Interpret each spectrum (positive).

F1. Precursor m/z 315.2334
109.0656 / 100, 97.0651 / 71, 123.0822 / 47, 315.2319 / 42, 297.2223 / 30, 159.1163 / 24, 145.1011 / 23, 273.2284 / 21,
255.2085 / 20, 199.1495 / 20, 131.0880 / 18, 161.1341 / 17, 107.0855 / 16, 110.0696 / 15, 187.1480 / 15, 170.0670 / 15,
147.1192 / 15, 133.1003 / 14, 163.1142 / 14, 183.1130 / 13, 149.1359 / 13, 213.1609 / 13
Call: Fragments: 297.2223 C21H29O+, 159.1163 C12H15+, 145.1011 C11H13+, 123.0822 C8H11O+, 109.0656 C7H9O+, 97.0651 C6H9O+. Ion formula C21H31O2+; adduct and structure open. (p = 1.00). Retention 8.5 min.
Candidates, with the chance of each: progesterone, CC(=O)C1CCC2C3CCC4=CC(=O)CCC4(C)C3CCC12C as [M+H]+ 13%; CC(O)(O)C1CCC2C3CCC4=CC(=O)CCC4(C)C3CCC21C as [M+H-H2O]+ 4%; not listed 83%

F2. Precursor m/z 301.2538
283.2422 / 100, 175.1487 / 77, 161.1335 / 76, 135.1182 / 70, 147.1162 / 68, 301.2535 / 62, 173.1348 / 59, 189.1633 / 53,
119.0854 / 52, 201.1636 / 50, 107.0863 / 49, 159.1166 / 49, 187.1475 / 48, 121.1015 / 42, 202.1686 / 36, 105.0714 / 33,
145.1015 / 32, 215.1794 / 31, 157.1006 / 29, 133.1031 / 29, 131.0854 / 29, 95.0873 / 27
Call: Fragment formulas: 283.2422 C21H31+, 175.1487 C13H19+. Ion formula C21H33O+; adduct and structure open. (p = 1.00). Retention 9.0 min.

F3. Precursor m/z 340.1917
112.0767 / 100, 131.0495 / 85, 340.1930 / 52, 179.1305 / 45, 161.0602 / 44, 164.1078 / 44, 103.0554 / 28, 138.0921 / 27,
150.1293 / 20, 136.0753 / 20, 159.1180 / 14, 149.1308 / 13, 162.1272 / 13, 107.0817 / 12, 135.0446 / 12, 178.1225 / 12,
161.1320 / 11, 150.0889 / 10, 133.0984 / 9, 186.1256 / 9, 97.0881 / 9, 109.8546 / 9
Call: Assigned ions: 164.1078 C10H14NO+, 161.0602 C10H9O2+, 138.0921 C8H12NO+, 131.0495 C9H7O+, 112.0767 C6H10NO+, 103.0554 C8H7+. Ion formula C21H26NO3+; adduct and structure open. Likely class: Benzodioxoles. (p = 0.98). Retention 9.2 min.

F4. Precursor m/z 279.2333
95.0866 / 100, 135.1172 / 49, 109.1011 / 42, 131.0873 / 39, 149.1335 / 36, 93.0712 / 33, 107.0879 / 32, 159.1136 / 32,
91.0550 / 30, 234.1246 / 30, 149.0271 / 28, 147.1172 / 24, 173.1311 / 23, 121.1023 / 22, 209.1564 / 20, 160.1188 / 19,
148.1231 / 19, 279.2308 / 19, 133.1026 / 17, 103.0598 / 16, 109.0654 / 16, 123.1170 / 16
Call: Fragments: 135.1172 C10H15+, 109.1011 C8H13+, 95.0866 C7H11+. Ion formula C18H31O2+; adduct and structure open. (p = 0.99). Retention 9.3 min.

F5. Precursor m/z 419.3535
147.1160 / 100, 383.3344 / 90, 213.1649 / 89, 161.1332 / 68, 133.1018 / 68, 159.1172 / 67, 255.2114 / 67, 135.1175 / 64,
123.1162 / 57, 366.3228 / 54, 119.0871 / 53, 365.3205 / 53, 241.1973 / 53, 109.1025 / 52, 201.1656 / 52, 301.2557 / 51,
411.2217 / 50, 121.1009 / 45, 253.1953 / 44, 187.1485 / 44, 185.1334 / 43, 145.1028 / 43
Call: Ion formula C27H47O3+; adduct and structure open. Likely class: Steroids and steroid derivatives. (p = 1.00). Retention 9.7 min.

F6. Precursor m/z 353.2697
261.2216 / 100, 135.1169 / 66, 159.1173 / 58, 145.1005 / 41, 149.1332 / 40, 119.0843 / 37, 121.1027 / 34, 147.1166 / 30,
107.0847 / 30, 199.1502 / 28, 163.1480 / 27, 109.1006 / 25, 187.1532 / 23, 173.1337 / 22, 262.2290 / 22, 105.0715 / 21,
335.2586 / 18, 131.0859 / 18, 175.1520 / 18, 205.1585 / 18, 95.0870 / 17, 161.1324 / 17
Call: Main product ions: 261.2216 C18H29O+, 159.1173 C12H15+, 145.1005 C11H13+, 135.1169 C10H15+. Tentative composition C21H37O4+. (p = 0.89). Retention 10.3 min.

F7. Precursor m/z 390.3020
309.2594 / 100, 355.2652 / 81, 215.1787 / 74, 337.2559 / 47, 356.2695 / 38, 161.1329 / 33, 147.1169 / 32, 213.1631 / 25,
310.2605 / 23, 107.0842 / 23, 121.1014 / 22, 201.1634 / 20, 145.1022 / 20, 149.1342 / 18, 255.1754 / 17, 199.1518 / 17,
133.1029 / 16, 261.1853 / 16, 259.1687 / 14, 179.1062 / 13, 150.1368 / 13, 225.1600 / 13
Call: Fragment formulas: 355.2652 C24H35O2+, 337.2559 C24H33O+, 309.2594 C23H33+, 215.1787 C16H23+, 161.1329 C12H17+, 147.1169 C11H15+. Ion formula C24H40NO3+; adduct and structure open. Likely class: Steroids and steroid derivatives. (p = 0.99). Retention 10.5 min.

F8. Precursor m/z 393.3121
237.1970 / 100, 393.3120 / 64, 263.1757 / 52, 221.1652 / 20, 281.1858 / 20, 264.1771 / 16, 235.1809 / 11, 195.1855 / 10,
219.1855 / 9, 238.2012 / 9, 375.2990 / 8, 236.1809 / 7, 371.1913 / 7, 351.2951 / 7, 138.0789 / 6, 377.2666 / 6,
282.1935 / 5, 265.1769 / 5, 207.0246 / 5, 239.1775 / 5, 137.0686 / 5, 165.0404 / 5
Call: Fragments: 263.1757 C15H23N2O2+, 237.1970 C14H25N2O+. Ion formula C23H41N2O3+; adduct and structure open. (p = 0.91). Retention 10.8 min.

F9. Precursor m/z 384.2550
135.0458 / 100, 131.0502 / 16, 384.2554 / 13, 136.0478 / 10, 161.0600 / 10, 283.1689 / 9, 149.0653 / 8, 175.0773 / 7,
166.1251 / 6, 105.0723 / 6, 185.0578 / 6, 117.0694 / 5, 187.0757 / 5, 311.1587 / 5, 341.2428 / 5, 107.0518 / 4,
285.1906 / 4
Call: Main product ions: 135.0458 C8H7O2+, 131.0502 C9H7O+. Ion formula C24H34NO3+; adduct and structure open. Likely class: Benzodioxoles. (p = 0.99). Retention 10.9 min.

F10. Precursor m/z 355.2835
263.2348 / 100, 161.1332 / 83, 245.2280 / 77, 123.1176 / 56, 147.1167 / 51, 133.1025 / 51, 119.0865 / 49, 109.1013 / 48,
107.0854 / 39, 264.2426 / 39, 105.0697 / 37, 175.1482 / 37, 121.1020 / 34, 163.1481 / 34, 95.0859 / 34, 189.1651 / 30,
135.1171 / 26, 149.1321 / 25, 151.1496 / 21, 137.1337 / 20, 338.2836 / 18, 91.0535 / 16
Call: Assigned ions: 263.2348 C18H31O+, 245.2280 C18H29+, 161.1332 C12H17+, 123.1176 C9H15+. Likely formula C21H38O4 ([M+H]+, ion C21H39O4+). Likely class: Fatty Acyls. (p = 0.98). Retention 11.0 min.

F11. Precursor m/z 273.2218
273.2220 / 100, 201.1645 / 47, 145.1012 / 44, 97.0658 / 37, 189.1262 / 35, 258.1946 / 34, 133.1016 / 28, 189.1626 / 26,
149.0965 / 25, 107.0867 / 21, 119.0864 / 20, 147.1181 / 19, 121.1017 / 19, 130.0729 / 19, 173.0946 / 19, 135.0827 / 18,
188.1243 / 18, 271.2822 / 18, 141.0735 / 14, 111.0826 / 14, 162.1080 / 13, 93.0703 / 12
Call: Fragments: 201.1645 C15H21+, 145.1012 C11H13+. Ion formula C19H29O+; adduct and structure open. (p = 0.97). Retention 11.7 min.

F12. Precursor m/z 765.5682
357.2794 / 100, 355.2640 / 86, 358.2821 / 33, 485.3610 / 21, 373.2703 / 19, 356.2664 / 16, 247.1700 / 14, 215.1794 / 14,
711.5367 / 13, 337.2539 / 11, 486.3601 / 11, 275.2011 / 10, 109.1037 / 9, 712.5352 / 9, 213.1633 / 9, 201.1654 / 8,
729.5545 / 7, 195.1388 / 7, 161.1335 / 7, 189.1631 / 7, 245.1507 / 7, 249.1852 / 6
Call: Fragments: 485.3610 C31H49O4+, 373.2703 C24H37O3+, 357.2794 C24H37O2+, 355.2640 C24H35O2+, 247.1700 C16H23O2+, 215.1794 C16H23+. Ion formula C48H77O7+; adduct and structure open. Likely class: Steroids and steroid derivatives. (p = 0.91). Retention 12.1 min.
Candidates, with the chance of each: CC(CCC(=O)O)C1CCC2C3C(O)CC4CC(OC(=O)CCC(C)C5CCC6C7C(O)CC8CC(O)CCC8(C)C7CC(O)C56C)CCC4(C)C3CCC12C as [M+H-H2O]+ 14%; CC(CCC(=O)OC1CCC2(C)C(C1)CC(O)C1C2CCC2(C)C(C(C)CCC(=O)O)CCC12)C1CCC2C3C(O)CC4CC(=O)CCC4(C)C3CCC12C as [M+H]+ (in silico) 8%; CC(CCC(=O)OC1CCC2(C)C(C1)CC(O)C1C2CC(O)C2(C)C(C(C)CCC(=O)O)CCC12)C1CCC2C3C(O)CC4CC(O)CCC4(C)C3CCC12C as [M+H-H2O]+ 6%; not listed 72%

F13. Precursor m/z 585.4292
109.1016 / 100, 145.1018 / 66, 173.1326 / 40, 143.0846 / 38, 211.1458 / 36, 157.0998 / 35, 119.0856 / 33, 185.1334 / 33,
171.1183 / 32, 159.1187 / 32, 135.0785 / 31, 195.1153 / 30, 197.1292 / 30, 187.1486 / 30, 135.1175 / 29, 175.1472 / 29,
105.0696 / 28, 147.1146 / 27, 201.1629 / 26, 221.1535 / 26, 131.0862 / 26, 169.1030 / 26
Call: Assigned ions: 145.1018 C11H13+, 109.1016 C8H13+. Likely formula C40H56O3 ([M+H]+, ion C40H57O3+). (p = 0.78). Retention 12.7 min.
Candidates for C40H56O3 [M+H]+, with the chance of each: Antheraxanthin, CC(C=CC=C(C)C=CC1=C(C)CC(O)CC1(C)C)=CC=CC=C(C)C=CC=C(C)C=CC12OC1(C)CC(O)CC2(C)C 24%; capsanthin, CC(C=CC=C(C)C=CC(=O)C1(C)CC(O)CC1(C)C)=CC=CC=C(C)C=CC=C(C)C=CC1=C(C)CC(O)CC1(C)C 21%; CC(=O)CCCC(C)(C)C(=O)C=CC(C)=CC=CC(C)=CC=CC=C(C)C=CC=C(C)C=CC12OC1(C)CCCC2(C)C 4%; not listed 51%

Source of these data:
The study covers: Homo sapiens, Rattus norvegicus
MS platform: maXis
Preparation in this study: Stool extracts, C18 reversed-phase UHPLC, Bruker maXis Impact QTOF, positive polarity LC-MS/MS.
This injection: method: C18 RP-UHPLC, positive mode, Bruker maXis Impact; material: stool
Study: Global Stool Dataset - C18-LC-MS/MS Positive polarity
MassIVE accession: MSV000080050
